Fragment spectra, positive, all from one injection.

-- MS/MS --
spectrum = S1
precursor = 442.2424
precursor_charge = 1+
"357.1686","100" <C21H25O5+>|"375.1790","85" <C21H27O6+>|"407.2568","83"|
"329.1740","69" <C20H25O4+>|"425.2669","66"|"283.1683","54" <C19H23O2+>|
"145.1010","50" <C11H13+>|"139.0752","47" <C8H11O2+>|"311.1631","44" <C20H23O3+>|
"173.1321","43" <C13H17+>|"339.1583","42" <C21H23O4+>|"311.1995","37" <C21H27O2+>|
"95.0854","37" <C7H11+>|"201.1271","30" <C14H17O+>|"85.0646","29" <C5H9O+>|
"361.2008","27" <C21H29O5+>|"81.0697","27" <C6H9+>|"219.1373","27" <C14H19O2+>
ID: Ion C22H36NO8+, likely [M+NH4]+ of C22H32O8; structure open. (p = 0.96). It comes off at 296 s.
Candidates for C22H32O8 [M+NH4]+, with the chance of each: Phoxalone, COC1C(O)C(O)C2OC1(O)CCC(=O)OC(c1ccccc1)C(O)C(C)CC2C 0.21 | not listed 0.79

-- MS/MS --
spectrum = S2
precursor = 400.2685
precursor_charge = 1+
"201.1634","100" <C15H21+>|"347.2209","83" <C21H31O4+>|"329.2102","63" <C21H29O3+>|
"150.0547","60" <C8H8NO2+>|"205.1584","60" <C14H21O+>|"145.1009","56" <C11H13+>|
"187.1478","55" <C14H19+>|"159.1165","49" <C12H15+>|"311.1995","35" <C21H27O2+>|
"109.1010","32" <C8H13+>|"119.0853","32" <C9H11+>|"364.2249","31" <C21H32O5+•>|
"133.1010","31"|"365.2306","27" <C21H33O5+>|"132.0442","24"|
"127.1115","24" <C8H15O+>|"382.2365","22"|"261.1465","21"
ID: Ion formula C21H38NO6+; adduct and structure open. (p = 0.94). It comes off at 238 s.

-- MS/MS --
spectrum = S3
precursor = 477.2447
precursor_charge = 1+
"477.2457","100" <precursor>|"445.2186","95" <C23H34NaO7+>|"446.2217","14"|
"459.1973","8"|"385.1973","7" <C21H30NaO5+>|"139.0751","5" <C8H11O2+>|
"85.0646","4" <C5H9O+>|"113.0595","4" <C6H9O2+>|"95.0853","4" <C7H11+>|
"441.2621","4"|"150.0548","4"|"459.2730","4"
ID: Ion C24H38NaO8+, likely [M+Na]+ of C24H38O8; structure open. (p = 0.95). It comes off at 296 s.

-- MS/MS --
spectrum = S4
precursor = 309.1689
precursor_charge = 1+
"121.0645","100" <C8H9O+>|"137.0594","63" <C8H9O2+>|"109.0646","40" <C7H9O+>|
"149.0594","40" <C9H9O2+>|"309.1679","39" <precursor>|"259.1323","30" <C16H19O3+>|
"241.1218","24" <C16H17O2+>|"167.0701","16" <C9H11O3+>|"175.0748","15" <C11H11O2+>|
"163.0750","15" <C10H11O2+>|"147.0801","14" <C10H11O+>|"93.0697","14" <C7H9+>|
"107.0489","12" <C7H7O+>|"213.1269","10" <C15H17O+>|"81.0697","10" <C6H9+>|
"79.0541","10" <C6H7+>|"277.1428","8" <C16H21O4+>|"133.1009","8"
ID: Ion formula C17H25O5+; adduct and structure open. (p = 0.99). It comes off at 246 s.

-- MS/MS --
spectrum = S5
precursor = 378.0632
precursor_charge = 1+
"318.0423","100" <C15H12NO5S+>|"274.0527","76" <C14H12NO3S+>|"300.0317","73" <C15H10NO4S+>|
"298.0704","43" <C16H12NO5+>|"359.1457","28"|"271.0832","24" <C15H13NO4+•>|
"270.0757","23" <C15H12NO4+>|"292.0631","16" <C14H14NO4S+>|"378.0633","13" <precursor>|
"246.0580","10" <C13H12NO2S+>|"275.0581","10"|"109.1010","9"|
"319.0448","8"|"296.0910","8" <C17H14NO4+>|"145.1009","8" <C11H13+>|
"360.1492","7"|"301.0355","7"|"359.1849","6"
ID: Tentative composition C17H16NO7S+. (p = 0.56). It comes off at 203 s.

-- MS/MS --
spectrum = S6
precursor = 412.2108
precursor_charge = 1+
"394.2002","100" <C24H28NO4+>|"376.1896","62" <C24H26NO3+>|"412.2106","49" <precursor>|
"190.0859","31" <C11H12NO2+>|"358.1790","29" <C24H24NO2+>|"188.0702","21" <C11H10NO2+>|
"334.1791","19" <C22H24NO2+>|"395.2038","18"|"172.0753","18" <C11H10NO+>|
"332.2001","16" <C23H26NO+>|"330.1842","15" <C23H24NO+>|"377.1931","14"|
"350.2105","11" <C23H28NO2+>|"316.1685","11" <C22H22NO+>|"95.0854","10" <C7H11+>|
"202.0859","10" <C12H12NO2+>|"348.1932","10"|"109.1010","9" <C8H13+>
ID: Ion formula C24H30NO5+; adduct and structure open. (p = 0.99). It comes off at 321 s.

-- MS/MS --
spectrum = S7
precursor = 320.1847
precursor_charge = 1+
"320.1851","100" <precursor>|"140.0703","85" <C7H10NO2+>|"231.0647","20"|
"303.0492","19"|"161.0957","10" <C11H13O+>|"302.1744","8" <C18H24NO3+>|
"257.0441","7"|"303.1566","6"|"128.0704","6" <C6H10NO2+>|
"285.1475","5" <C18H21O3+>|"301.1421","5"|"179.1064","5" <C11H15O2+>|
"267.1376","4" <C18H19O2+>|"99.0438","4" <C5H7O2+>|"175.1114","4" <C12H15O+>|
"141.0738","3"
ID: Ion formula C18H26NO4+; adduct and structure open. (p = 0.99). It comes off at 220 s.

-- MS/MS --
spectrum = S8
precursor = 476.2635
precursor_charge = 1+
"288.1589","100" <C17H22NO3+>|"176.0703","62" <C10H10NO2+>|"95.0854","47" <C7H11+>|
"113.0959","31" <C7H13O+>|"270.1485","19" <C17H20NO2+>|"158.0597","12" <C10H8NO+>|
"289.1621","11"|"458.2533","6" <C26H36NO6+>|"252.1378","6" <C17H18NO+>|
"177.0738","4"
ID: Ion C26H38NO7+, likely [M+H]+ of C26H37NO7; structure open. (p = 0.82). It comes off at 309 s.

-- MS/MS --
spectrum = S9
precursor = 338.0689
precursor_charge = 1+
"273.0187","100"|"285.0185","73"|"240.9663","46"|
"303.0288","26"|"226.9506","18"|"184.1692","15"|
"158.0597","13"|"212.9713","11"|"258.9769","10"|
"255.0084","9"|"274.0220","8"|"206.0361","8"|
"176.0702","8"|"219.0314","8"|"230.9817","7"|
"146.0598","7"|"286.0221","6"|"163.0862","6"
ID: Unassigned. It comes off at 56 s.

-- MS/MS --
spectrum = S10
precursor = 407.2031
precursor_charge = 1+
"389.1934","100" <C20H30NaO6+>|"407.1986","44" <precursor>|"345.2029","14" <C19H30NaO4+>|
"390.1945","13"|"347.1831","6" <C18H28NaO5+>|"299.0693","5"
ID: Ion C20H32NaO7+, likely [M+Na]+ of C20H32O7; structure open. (p = 0.98). It comes off at 243 s.
Candidates for C20H32O7 [M+Na]+, with the chance of each: CC(C)C1C(O)C2(O)C3(C)CC4(O)OC5(C(O)C(C)CCC35O)C2(O)C14C 0.21 | CCC1CC(C)C(=O)C=CC=CC(O)C(C)OC(=O)CC(O)C(OC)C1O 0.20 | Cinnzeylanol, CC1CCC2(O)C3(C)CC4(O)OC2(C1O)C1(O)C3(O)CC(O)(C(C)C)C41C 0.06 | COC1C(O)CC(=O)OC(C)CC=CC=CC(O)C(C)CC(CC=O)C1O 0.03 | not listed 0.50

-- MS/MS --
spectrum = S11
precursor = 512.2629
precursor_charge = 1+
"512.2639","100" <precursor>|"494.2532","99" <C29H36NO6+>|"476.2422","53" <C29H34NO5+>|
"150.0547","46" <C8H8NO2+>|"380.2211","33" <C24H30NO3+>|"190.0859","30" <C11H12NO2+>|
"362.2107","28" <C24H28NO2+>|"458.2326","23" <C29H32NO4+>|"495.2566","20"|
"188.0702","20" <C11H10NO2+>|"132.0443","16" <C8H6NO+>|"172.0755","16" <C11H10NO+>|
"430.2383","15"|"145.1010","14" <C11H13+>|"95.0855","14" <C7H11+>|
"493.2442","13" <C29H35NO6+•>|"448.2484","13" <C28H34NO4+>|"147.1165","12"
ID: Ion formula C29H38NO7+; adduct and structure open. (p = 0.97). It comes off at 321 s.

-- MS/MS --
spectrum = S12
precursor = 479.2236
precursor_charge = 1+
"479.2237","100" <precursor>|"461.2137","93" <C23H34NaO8+>|"443.2029","57"|
"198.1122","28"|"462.2169","14"|"425.1924","11"|
"401.1928","11" <C21H30NaO6+>|"329.2101","11" <C21H29O3+>|"444.2066","9"|
"419.2025","8" <C21H32NaO7+>|"109.1010","7" <C8H13+>|"361.1978","5" <C19H30NaO5+>|
"58.0660","5"|"399.2141","5" <C22H32NaO5+>|"185.0921","4"|
"150.0547","4"|"85.0656","4" <C5H9O+>|"381.2028","4"
ID: Ion C23H36NaO9+, likely [M+Na]+ of C23H36O9; structure open. (p = 0.91). It comes off at 260 s.

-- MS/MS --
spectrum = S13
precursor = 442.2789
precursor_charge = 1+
"361.2000","100" <C21H29O5+>|"425.2669","55"|"379.2106","46" <C21H31O6+>|
"343.1897","35" <C21H27O4+>|"407.2563","29"|"119.0853","29" <C9H11+>|
"156.0651","28" <C7H10NO3+>|"86.0962","24"|"256.1539","23" <C13H22NO4+>|
"125.0959","22" <C8H13O+>|"139.1114","22" <C9H15O+>|"442.2800","22" <precursor>|
"221.1525","19" <C14H21O2+>|"270.2059","19" <C15H28NO3+>|"109.1010","18" <C8H13+>|
"85.0646","18" <C5H9O+>|"121.0645","17" <C8H9O+>|"263.1273","17"
ID: Ion formula C23H40NO7+; adduct and structure open. (p = 0.98). It comes off at 280 s.

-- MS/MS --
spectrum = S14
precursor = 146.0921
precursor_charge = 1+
"86.0598","100" <C4H8NO+>|"146.0920","85" <precursor>|"87.0439","46" <C4H7O2+>|
"118.0649","25"|"104.0703","21" <C4H10NO2+>|"91.0541","12"|
"119.0489","12"|"60.0557","11"|"100.1119","9"|
"128.0814","8" <C5H10N3O+>|"128.0703","7"|"69.0335","6" <C4H5O+>|
"123.9643","6"|"105.0693","6"|"101.0594","6"|
"119.0852","5"|"111.0547","4" <C5H7N2O+>|"100.0755","4"
ID: Ion C5H12N3O2+, likely [M+H]+ of C5H11N3O2; structure open. (p = 0.96). It comes off at 21 s.
Candidates for C5H11N3O2 [M+H]+, with the chance of each: 4-guanidinobutanoic acid, NC(N)=NCCCC(=O)O 0.30 | 4-(hydrazinylmethylideneamino)butanoic acid, NN=CNCCCC(=O)O 0.18 | not listed 0.52

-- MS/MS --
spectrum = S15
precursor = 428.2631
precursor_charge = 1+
"361.2000","100" <C21H29O5+>|"369.2025","55"|"289.1770","48"|
"343.1895","41" <C21H27O4+>|"119.0853","39" <C9H11+>|"221.1530","37" <C14H21O2+>|
"379.2103","35" <C21H31O6+>|"263.1273","24"|"203.1426","23" <C14H19O+>|
"175.1477","22" <C13H19+>|"387.2136","21"|"125.0959","19" <C8H13O+>|
"409.2717","19"|"229.1583","19" <C16H21O+>|"263.1637","19" <C16H23O3+>|
"411.2879","18"|"267.1735","18" <C19H23O+>|"107.0853","17" <C8H11+>
ID: Ion C22H38NO7+, likely [M+NH4]+ of C22H34O7; structure open. (p = 0.94). It comes off at 315 s.

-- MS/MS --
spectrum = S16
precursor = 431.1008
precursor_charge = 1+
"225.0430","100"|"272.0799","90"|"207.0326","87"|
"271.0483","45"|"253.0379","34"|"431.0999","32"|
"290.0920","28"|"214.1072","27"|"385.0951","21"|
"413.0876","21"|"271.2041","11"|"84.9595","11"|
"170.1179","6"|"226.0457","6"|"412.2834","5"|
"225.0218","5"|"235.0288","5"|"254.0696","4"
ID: Not annotated. It comes off at 128 s.

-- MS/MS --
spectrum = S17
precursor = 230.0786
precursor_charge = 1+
"230.0781","100" <precursor>|"109.1010","25" <C8H13+>|"169.0969","17"|
"67.0542","16" <C5H7+>|"195.1014","14"|"83.0853","10" <C6H11+>|
"149.0960","10" <C10H13O+>|"159.0911","9"|"111.0802","9" <C7H11O+>|
"115.0498","8"|"133.1011","8"|"187.0864","8"|
"171.0917","8"|"193.1219","7"|"173.1169","7"|
"95.0854","7" <C7H11+>|"167.1060","7"|"121.1011","7"
ID: Ion formula C11H13NNaO3+; adduct and structure open. Another ion of the same compound would help confirm this. (p = 0.92). It comes off at 172 s.

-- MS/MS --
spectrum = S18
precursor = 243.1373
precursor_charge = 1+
"243.1374","100" <precursor>|"173.0957","100" <C12H13O+>|"197.1321","26" <C15H17+>|
"225.1270","18" <C16H17O+>|"183.1163","17" <C14H15+>|"215.1425","17" <C15H19O+>|
"97.0646","11" <C6H9O+>|"71.0490","10" <C4H7O+>|"145.0645","9" <C10H9O+>|
"183.0803","8" <C13H11O+>|"159.0800","8" <C11H11O+>|"157.1008","6" <C12H13+>|
"169.1006","6" <C13H13+>|"145.1009","5" <C11H13+>|"174.0990","5"|
"155.0851","5" <C12H11+>|"187.1113","5" <C13H15O+>|"171.1163","4" <C13H15+>
ID: Ion formula C16H19O2+; adduct and structure open. (p = 1.00). It comes off at 235 s.

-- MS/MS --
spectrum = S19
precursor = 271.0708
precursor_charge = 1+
"209.0705","100" <C13H9N2O+>|"271.0707","69" <precursor>|"181.0756","60" <C12H9N2+>|
"253.0602","52" <C14H9N2O3+>|"227.0809","45" <C13H11N2O2+>|"254.0676","33" <C14H10N2O3+•>|
"183.0914","28" <C12H11N2+>|"166.0647","14" <C12H8N+>|"226.0729","11" <C13H10N2O2+•>|
"225.0658","11" <C13H9N2O2+>|"182.0595","10" <C12H8NO+>|"182.0815","9"|
"210.0741","9"|"242.0680","8"|"199.0862","6" <C12H11N2O+>|
"236.0575","5"|"208.0627","5"|"210.0542","5" <C13H8NO2+>
ID: Ion C14H11N2O4+, likely [M+H]+ of C14H10N2O4; structure open. (p = 0.89). It comes off at 111 s.
Candidates for C14H10N2O4 [M+H]+, with the chance of each: 5,10-dihydrophenazine-2,7-dicarboxylic acid, O=C(O)c1ccc2c(c1)Nc1ccc(C(=O)O)cc1N2 0.18 | 5,5a-dihydrophenazine-1,6-dicarboxylic acid, O=C(O)C1=CC=CC2=Nc3c(cccc3C(=O)O)NC12 0.12 | 10H-phenazine-1,5-dicarboxylic acid, O=C(O)c1cccc2c1Nc1ccccc1N2C(=O)O 0.06 | 1,10-phenanthroline-1,10-dicarboxylic acid, O=C(O)N1C=CC=c2ccc3c(c21)N(C(=O)O)C=CC=3 0.03 | not listed 0.61

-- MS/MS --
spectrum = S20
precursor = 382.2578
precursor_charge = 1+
"201.1633","100" <C15H21+>|"347.2206","75" <C21H31O4+>|"187.1477","20" <C14H19+>|
"197.0804","19" <C10H13O4+>|"159.1165","13" <C12H15+>|"202.1666","11"|
"348.2239","10"|"109.1009","10" <C8H13+>|"329.2099","9" <C21H29O3+>|
"145.1007","9" <C11H13+>|"81.0697","8" <C6H9+>|"123.0438","8" <C7H7O2+>|
"107.0853","7" <C8H11+>|"126.1275","7"|"179.0699","7" <C10H11O3+>|
"345.2047","7"|"95.0853","7" <C7H11+>|"147.1165","6"
ID: Ion C21H36NO5+, likely [M+NH4]+ of C21H32O5; structure open. (p = 0.99). It comes off at 256 s.

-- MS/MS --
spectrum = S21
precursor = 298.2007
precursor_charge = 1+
"235.1687","100" <C15H23O2+>|"245.1531","93" <C16H21O2+>|"263.1636","83" <C16H23O3+>|
"281.1741","82" <C16H25O4+>|"175.1477","58" <C13H19+>|"217.1582","36" <C15H21O+>|
"139.0751","34"|"165.0907","27"|"153.0907","26"|
"119.0853","20" <C9H11+>|"95.0853","16"|"81.0697","13" <C6H9+>|
"199.1478","13" <C15H19+>|"107.0853","12" <C8H11+>|"133.1009","11"|
"227.1426","11" <C16H19O+>|"93.0697","10"|"203.1426","10" <C14H19O+>
ID: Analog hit: Ambrosic acid | C=C(C(=O)O)C1CC2(C)C(=O)CCC23OC1CC3C | [M+NH4]+ | delta +16.0313 | +CH4. So [M+NH4]+ of C16H24O4. The scaffold is a hypothesis. It comes off at 307 s.

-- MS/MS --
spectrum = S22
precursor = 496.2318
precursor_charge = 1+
"209.1168","100" <C12H17O3+>|"135.0802","73" <C9H11O+>|"173.0958","48" <C12H13O+>|
"496.2263","43" <precursor>|"150.0547","40" <C8H8NO2+>|"132.0442","32" <C8H6NO+>|
"158.0597","16" <C10H8NO+>|"176.0703","15" <C10H10NO2+>|"310.1433","14" <C19H20NO3+>|
"189.0906","7" <C12H13O2+>|"194.0809","7" <C10H12NO3+>|"120.0442","7" <C7H6NO+>|
"148.0754","7" <C9H10NO+>|"478.2156","6"|"210.1203","6"|
"360.0528","4"|"342.0424","4"|"464.2237","4"
ID: Ion C28H34NO7+, likely [M+H]+ of C28H33NO7; structure open. (p = 0.99). It comes off at 326 s.
Candidates for C28H33NO7 [M+H]+, with the chance of each: CC(C)(c1ccc(OCC(O)CO)cc1)c1ccc(OCC(O)CNc2ccccc2C(=O)O)cc1 (in silico) 0.22 | not listed 0.78

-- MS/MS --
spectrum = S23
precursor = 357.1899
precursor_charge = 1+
"303.1584","100" <C18H23O4+>|"321.1691","73" <C18H25O5+>|"159.1165","58" <C12H15+>|
"285.1478","47" <C18H21O3+>|"177.1271","43" <C12H17O+>|"145.1009","41" <C11H13+>|
"219.1375","37" <C14H19O2+>|"85.0282","36" <C4H5O2+>|"195.1375","31" <C12H19O2+>|
"267.1376","29" <C18H19O2+>|"163.1113","24" <C11H15O+>|"175.1113","23" <C12H15O+>|
"99.0439","23" <C5H7O2+>|"205.1219","22" <C13H17O2+>|"161.0959","21" <C11H13O+>|
"121.1010","21"|"133.1010","20"|"237.1478","20" <C14H21O3+>
ID: Ion C18H29O7+, likely [M+H]+ of C18H28O7; structure open. (p = 0.80). It comes off at 231 s.

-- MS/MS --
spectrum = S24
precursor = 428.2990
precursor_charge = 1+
"256.1902","100" <C14H26NO3+>|"72.0807","96" <C4H10N+>|"139.1115","64" <C9H15O+>|
"210.1848","58" <C13H24NO+>|"410.2892","54" <C23H40NO5+>|"238.1797","34" <C14H24NO2+>|
"293.2103","32" <C18H29O3+>|"118.0860","31" <C5H12NO2+>|"364.2836","20" <C22H38NO3+>|
"272.1850","16" <C14H26NO4+>|"173.1172","14" <C9H17O3+>|"109.1010","13" <C8H13+>|
"257.1933","13"|"411.2917","12"|"157.1219","11" <C9H17O2+>|
"226.1798","11" <C13H24NO2+>|"71.0854","10" <C5H11+>|"266.2108","10" <C16H28NO2+>
ID: Ion C23H42NO6+, likely [M+H]+ of C23H41NO6; structure open. (p = 0.91). It comes off at 265 s.

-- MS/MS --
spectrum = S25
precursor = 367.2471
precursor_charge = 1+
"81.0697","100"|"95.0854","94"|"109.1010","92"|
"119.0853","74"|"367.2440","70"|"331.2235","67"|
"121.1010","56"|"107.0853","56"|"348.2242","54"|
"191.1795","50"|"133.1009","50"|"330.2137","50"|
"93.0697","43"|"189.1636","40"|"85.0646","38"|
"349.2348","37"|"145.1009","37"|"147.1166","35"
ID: No annotation. It comes off at 311 s.

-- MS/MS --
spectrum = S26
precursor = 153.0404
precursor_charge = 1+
"153.0403","100" <precursor>|"110.0347","17" <C4H4N3O+>|"128.0452","5"|
"110.0598","3"|"83.0490","2"|"99.0187","2" <C3H3N2O2+>|
"134.0598","2"|"135.0802","2"|"111.0800","1"|
"136.0138","1"|"93.0697","1"|"107.0853","1"|
"142.0459","1"|"127.0723","1"|"111.0443","1"|
"79.0541","1"|"125.0959","1"|"111.0659","1"
ID: Ion C5H5N4O2+, likely [M+H]+ of C5H4N4O2; structure open. (p = 0.95). It comes off at 17 s.
Candidates for C5H4N4O2 [M+H]+, with the chance of each: Oxypurinol, O=c1nc2[nH][nH]cc-2c(=O)[nH]1 0.35 | 3a,7-dihydropyrazolo[3,4-d]pyrimidine-4,6-dione, O=C1NC(=O)C2C=NN=C2N1 0.04 | not listed 0.61

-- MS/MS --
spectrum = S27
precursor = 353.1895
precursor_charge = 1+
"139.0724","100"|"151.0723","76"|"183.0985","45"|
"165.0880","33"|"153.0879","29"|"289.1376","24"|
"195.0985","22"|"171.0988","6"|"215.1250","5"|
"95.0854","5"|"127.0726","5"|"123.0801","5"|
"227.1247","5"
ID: No annotation. It comes off at 43 s.

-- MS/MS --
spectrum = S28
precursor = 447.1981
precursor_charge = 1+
"415.1716","100" <C21H28NaO7+>|"392.0655","27"|"137.0456","14"|
"416.1746","14"|"336.0034","6"|"397.1609","6"|
"315.1561","4" <C17H24NaO4+>|"293.2105","4" <C18H29O3+>
ID: Ion C22H32NaO8+, likely [M+Na]+ of C22H32O8; structure open. (p = 0.94). It comes off at 294 s.

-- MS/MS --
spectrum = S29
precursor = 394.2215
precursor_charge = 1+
"394.2216","100" <precursor>|"376.2114","11" <C21H30NO5+>|"348.2163","9" <C20H30NO4+>|
"330.2061","6" <C20H28NO3+>|"153.0405","3"|"195.0991","2"|
"165.0882","2"|"377.2054","1"|"358.2005","1" <C21H28NO4+>|
"163.0724","1"|"135.1039","1" <C9H13N+•>|"151.0726","1"|
"332.2217","1" <C20H30NO3+>|"139.0731","1"|"198.1122","1" <C10H16NO3+>|
"150.0263","1"|"86.0963","1" <C5H12N+>|"136.0755","1" <C8H10NO+>
ID: Ion formula C21H32NO6+; adduct and structure open. (p = 0.96). It comes off at 172 s.

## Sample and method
Sample origin: Alternaria
Mass spectrometer: Q Exactive
Study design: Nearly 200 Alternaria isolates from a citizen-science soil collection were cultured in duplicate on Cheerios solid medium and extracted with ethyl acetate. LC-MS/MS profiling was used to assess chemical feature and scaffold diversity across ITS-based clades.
Sample metadata: material: fungal culture extract; method: C18 reverse phase, positive ESI, Q Exactive; extract: ethyl acetate; time: 3 weeks
Dataset: Chemical and Genetic Fungal Diversity
Tags: LCMS, ALTERNARIA
Repository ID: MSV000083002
